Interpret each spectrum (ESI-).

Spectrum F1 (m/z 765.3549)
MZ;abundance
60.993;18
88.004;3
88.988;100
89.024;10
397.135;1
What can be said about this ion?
No confident match or formula. CE 27.5.

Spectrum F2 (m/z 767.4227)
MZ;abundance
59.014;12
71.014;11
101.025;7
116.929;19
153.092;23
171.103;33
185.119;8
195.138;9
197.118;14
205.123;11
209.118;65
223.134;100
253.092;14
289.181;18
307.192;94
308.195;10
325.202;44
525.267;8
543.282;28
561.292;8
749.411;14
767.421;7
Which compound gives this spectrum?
Ion formula C40H63O14-; adduct and structure open. Confidence 0.95. CE 27.5.
Peak formulas, by exact mass: m/z 59.014 C2H3O2-; m/z 71.014 C3H3O2-; m/z 101.025 C4H5O3-; m/z 153.092 C9H13O2-; m/z 171.103 C9H15O3-; m/z 185.119 C10H17O3-; m/z 197.118 C11H17O3-; m/z 205.123 C13H17O2-; m/z 209.118 C12H17O3-; m/z 223.134 C13H19O3-; m/z 307.192 C18H27O4-; m/z 325.202 C18H29O5-; m/z 543.282 C27H43O11-; m/z 767.421 C40H63O14- precursor

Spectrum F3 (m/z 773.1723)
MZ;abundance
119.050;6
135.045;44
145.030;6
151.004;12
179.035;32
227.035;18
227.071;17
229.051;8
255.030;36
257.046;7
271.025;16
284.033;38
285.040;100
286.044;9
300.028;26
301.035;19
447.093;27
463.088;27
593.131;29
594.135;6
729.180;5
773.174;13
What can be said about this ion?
Unknown. CE 27.5.

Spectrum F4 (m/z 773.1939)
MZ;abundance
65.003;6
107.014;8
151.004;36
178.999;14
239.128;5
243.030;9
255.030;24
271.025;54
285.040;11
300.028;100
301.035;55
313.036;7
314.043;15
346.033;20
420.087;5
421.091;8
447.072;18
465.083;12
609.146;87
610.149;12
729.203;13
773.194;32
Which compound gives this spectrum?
Ion C36H37O19-, likely [M-H]- of C36H38O19; structure open. Class: Flavonoids. Confidence 0.97. CE 27.5.
Peak formulas, by exact mass: m/z 65.003 C4HO-; m/z 243.030 C13H7O5-; m/z 285.040 C15H9O6-; m/z 300.028 C15H8O7-•; m/z 313.036 C16H9O7-; m/z 346.033 C16H10O9-•; m/z 465.083 C24H17O10-; m/z 773.194 C36H37O19- precursor

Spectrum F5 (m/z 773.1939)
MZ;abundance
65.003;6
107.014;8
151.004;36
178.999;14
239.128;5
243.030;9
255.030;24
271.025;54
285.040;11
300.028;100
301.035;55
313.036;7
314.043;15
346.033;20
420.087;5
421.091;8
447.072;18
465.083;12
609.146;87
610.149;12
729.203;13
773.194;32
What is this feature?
Ion C36H37O19-, likely [M-H]- of C36H38O19; structure open. Class: Flavonoids. Confidence 0.97. CE 27.5.
Peak formulas, by exact mass: m/z 65.003 C4HO-; m/z 243.030 C13H7O5-; m/z 285.040 C15H9O6-; m/z 300.028 C15H8O7-•; m/z 313.036 C16H9O7-; m/z 346.033 C16H10O9-•; m/z 465.083 C24H17O10-; m/z 773.194 C36H37O19- precursor

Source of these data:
Source given for the study: Nephrolepis auriculata
Acquired on: Q Exactive
Project: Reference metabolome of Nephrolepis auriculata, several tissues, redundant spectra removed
